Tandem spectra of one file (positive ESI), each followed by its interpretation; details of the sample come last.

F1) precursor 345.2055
strong (>30%): 203.1055 [C13H15O2+]
medium (5-30%): 161.0962 171.0795 [C12H11O+] 188.0830 204.1091 215.1062 [C14H15O2+] 227.1415 [C16H19O+] 229.1207 [C15H17O2+] 267.1730 [C19H23O+ loss of C2H6O3] 285.1846
ID: Likely formula C21H28O4 ([M+H]+, ion C21H29O4+). Confidence 0.93. It comes off at 5.7 min.
Possible structures for C21H28O4 [M+H]+ (probability): Methyl 15-hydroxy-7-oxodehydroabietate, COC(=O)C1(C)CCCC2(C)c3ccc(C(C)(C)O)cc3C(=O)CC12: 0.38 | COC(=O)C1(C)CCCC2(C)c3cc(OC)c(C(C)=O)cc3CCC12: 0.27 | COC(=O)C1(C)CCCC2(C)c3cc(O)c(C(C)C)cc3C(=O)CC12: 0.05 | not listed: 0.30

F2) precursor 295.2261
strong (>30%): 79.0541 [C6H7+] 81.0699 [C6H9+] 93.0698 [C7H9+] 95.0853 [C7H11+] 105.0696 [C8H9+] 107.0847 [C8H11+] 131.0838 [C10H11+] 133.1000 145.1005 151.1109 [C10H15O+]
ID: Composition C18H31O3+; not identified further. Confidence 1.00. It comes off at 5.8 min.

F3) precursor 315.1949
strong (>30%): 187.1104 [C13H15O+]
medium (5-30%): 81.0697 [C6H9+] 95.0849 [C7H11+] 109.1004 131.0838 133.0999 171.0788 [C12H11O+] 199.1116 [C14H15O+] 213.1258 [C15H17O+] 315.1939 [C20H27O3+ precursor]
ID: Tentative: 1,4a-dimethyl-9-oxo-7-propan-2-yl-3,4,10,10a-tetrahydro-2H-phenanthrene-1-carboxylic acid (C20H26O3, [M+H]+), OC(=O)C1(C)CCCC2(C)c3ccc(C(C)C)cc3C(=O)CC12, or a close isomer. It comes off at 5.9 min.

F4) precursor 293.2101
strong (>30%): 293.2102 [C18H29O3+ precursor]
medium (5-30%): 95.0489 [C6H7O+] 121.0638 [C8H9O+] 151.1103 [C10H15O+] 165.1263 [C11H17O+]
weak (<5%): 81.0706 93.0700 [C7H9+] 95.0846 [C7H11+] 107.0482 [C7H7O+] 163.1121
ID: Composition C18H29O3+; not identified further. Confidence 1.00. It comes off at 6.1 min.

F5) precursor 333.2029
strong (>30%): 131.0477 [C9H7O+] 163.0737 [C10H11O2+] 317.2084 331.1891 333.2018 [C18H30NaO4+ precursor]
medium (5-30%): 93.0690 [C7H9+] 107.0851 [C8H11+] 159.1153 [C12H15+] 197.1324 [C15H17+] 271.2035
ID: Composition C18H30NaO4+; not identified further. Another ion of the same compound would help confirm this. Confidence 0.97. It comes off at 6.1 min.

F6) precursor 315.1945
strong (>30%): 187.1106 [C13H15O+]
medium (5-30%): 145.0638 [C10H9O+] 147.0798 [C10H11O+] 157.0638 [C11H9O+] 171.0792 [C12H11O+] 188.1142 199.1108 [C14H15O+] 213.1265 [C15H17O+] 227.1418 [C16H19O+ loss of C4H8O2] 315.1945 [C20H27O3+ precursor]
ID: Level 2: 1,4a-dimethyl-9-oxo-7-propan-2-yl-3,4,10,10a-tetrahydro-2H-phenanthrene-1-carboxylic acid | C20H26O3 | [M+H]+ | CC(C)c1ccc2c(c1)C(=O)CC1C(C)(C(=O)O)CCCC21C. It comes off at 6.3 min.

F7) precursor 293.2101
strong (>30%): 293.2102 [C18H29O3+ precursor]
medium (5-30%): 95.0486 [C6H7O+] 121.0640 [C8H9O+] 151.1110 [C10H15O+] 165.1264 [C11H17O+]
weak (<5%): 79.0545 [C6H7+] 93.0695 [C7H9+] 107.0480 [C7H7O+] 163.1104 [C11H15O+] 177.1265 [C12H17O+]
ID: Composition C18H29O3+; not identified further. Confidence 1.00. It comes off at 6.3 min.

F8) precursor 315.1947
strong (>30%): 187.1107 [C13H15O+]
medium (5-30%): 109.1008 [C8H13+] 145.1005 149.0953 [C10H13O+] 171.0796 [C12H11O+] 188.1139 199.1108 [C14H15O+] 213.1261 [C15H17O+] 253.1937 271.2046 [C19H27O+ loss of CO2]
ID: Level 3: C20H26O3 | [M+H]+ | 1,4a-dimethyl-9-oxo-7-propan-2-yl-3,4,10,10a-tetrahydro-2H-phenanthrene-1-carboxylic acid or isomer | CC(C)c1ccc2c(c1)C(=O)CC1C(C)(C(=O)O)CCCC21C. It comes off at 6.4 min.

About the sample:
Sample origin: Mus musculus
Acquired on: maXis
Preparation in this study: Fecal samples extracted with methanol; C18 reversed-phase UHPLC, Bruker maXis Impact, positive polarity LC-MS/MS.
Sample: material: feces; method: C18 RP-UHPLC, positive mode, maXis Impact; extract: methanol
Study: SEED Mouse Fecal
Keywords: mouse, fecal, SEED
MassIVE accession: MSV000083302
